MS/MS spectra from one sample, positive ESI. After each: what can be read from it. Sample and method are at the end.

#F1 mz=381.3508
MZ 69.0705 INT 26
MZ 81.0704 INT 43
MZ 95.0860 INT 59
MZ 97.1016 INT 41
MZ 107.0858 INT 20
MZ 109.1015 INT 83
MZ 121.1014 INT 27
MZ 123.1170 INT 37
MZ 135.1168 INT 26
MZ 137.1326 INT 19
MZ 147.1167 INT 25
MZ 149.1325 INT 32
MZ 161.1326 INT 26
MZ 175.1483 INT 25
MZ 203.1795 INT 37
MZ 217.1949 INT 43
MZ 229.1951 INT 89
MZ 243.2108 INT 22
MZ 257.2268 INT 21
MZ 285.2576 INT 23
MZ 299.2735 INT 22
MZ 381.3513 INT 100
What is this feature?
The ion is C28H45+. Retention time: 42.0 min.
Peaks:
  69.0705 C5H9+
  81.0704 C6H9+
  95.0860 C7H11+
  97.1016 C7H13+
  107.0858 C8H11+
  109.1015 C8H13+
  121.1014 C9H13+
  123.1170 C9H15+
  135.1168 C10H15+
  137.1326 C10H17+
  147.1167 C11H15+
  149.1325 C11H17+
  161.1326 C12H17+
  175.1483 C13H19+
  203.1795 C15H23+ (loss of C13H22)
  217.1949 C16H25+ (loss of C12H20)
  229.1951 C17H25+ (loss of C11H20)
  243.2108 C18H27+ (loss of C10H18)
  257.2268 C19H29+ (loss of C9H16)
  285.2576 C21H33+ (loss of C7H12)
  299.2735 C22H35+ (loss of C6H10)
  381.3513 C28H45+ (precursor)

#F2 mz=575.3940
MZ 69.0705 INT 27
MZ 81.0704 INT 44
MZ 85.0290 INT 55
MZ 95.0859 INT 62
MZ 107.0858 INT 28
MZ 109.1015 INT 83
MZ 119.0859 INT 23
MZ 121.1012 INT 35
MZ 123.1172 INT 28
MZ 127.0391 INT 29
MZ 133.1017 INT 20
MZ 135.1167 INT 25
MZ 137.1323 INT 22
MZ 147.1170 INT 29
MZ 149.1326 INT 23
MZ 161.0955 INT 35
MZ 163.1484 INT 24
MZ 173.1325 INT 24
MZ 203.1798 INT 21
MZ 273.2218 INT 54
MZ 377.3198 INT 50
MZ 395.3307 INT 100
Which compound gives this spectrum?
Likely formula C34H54O7 ([M+H]+, ion C34H55O7+). Retention time: 42.0 min.
Peaks:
  69.0705 C5H9+
  81.0704 C6H9+
  85.0290 C4H5O2+
  95.0859 C7H11+
  107.0858 C8H11+
  109.1015 C8H13+
  119.0859 C9H11+
  121.1012 C9H13+
  123.1172 C9H15+
  127.0391 C6H7O3+
  133.1017 C10H13+
  135.1167 C10H15+
  137.1323 C10H17+
  147.1170 C11H15+
  149.1326 C11H17+
  163.1484 C12H19+
  173.1325 C13H17+
  203.1798 C15H23+
  273.2218 C19H29O+
  395.3307 C28H43O+ (loss of C6H12O6)

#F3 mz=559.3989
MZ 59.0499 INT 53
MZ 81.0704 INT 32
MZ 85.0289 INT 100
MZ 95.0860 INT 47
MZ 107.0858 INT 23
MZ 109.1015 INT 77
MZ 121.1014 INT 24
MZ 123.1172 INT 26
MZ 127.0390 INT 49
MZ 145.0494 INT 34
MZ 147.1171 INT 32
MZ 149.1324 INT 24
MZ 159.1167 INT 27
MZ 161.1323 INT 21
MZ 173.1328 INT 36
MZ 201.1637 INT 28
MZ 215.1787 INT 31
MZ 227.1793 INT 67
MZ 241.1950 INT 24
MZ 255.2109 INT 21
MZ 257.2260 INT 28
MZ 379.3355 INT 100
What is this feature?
The ion is C34H55O6+. Likely class: Steroids and steroid derivatives. Retention time: 42.0 min.
Peaks:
  59.0499 C3H7O+
  81.0704 C6H9+
  85.0289 C4H5O2+
  95.0860 C7H11+
  107.0858 C8H11+
  109.1015 C8H13+
  121.1014 C9H13+
  123.1172 C9H15+
  127.0390 C6H7O3+
  145.0494 C6H9O4+
  147.1171 C11H15+
  149.1324 C11H17+
  159.1167 C12H15+
  161.1323 C12H17+
  173.1328 C13H17+
  201.1637 C15H21+
  227.1793 C17H23+
  241.1950 C18H25+
  255.2109 C19H27+
  379.3355 C28H43+ (loss of C6H12O6)

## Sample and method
Organism: Bathymodiolus brooksi
MS platform: Q Exactive
Preparation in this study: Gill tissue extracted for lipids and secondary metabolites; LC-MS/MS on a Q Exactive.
Sample metadata: material: gill tissue
Project: Bathymodiolus comp
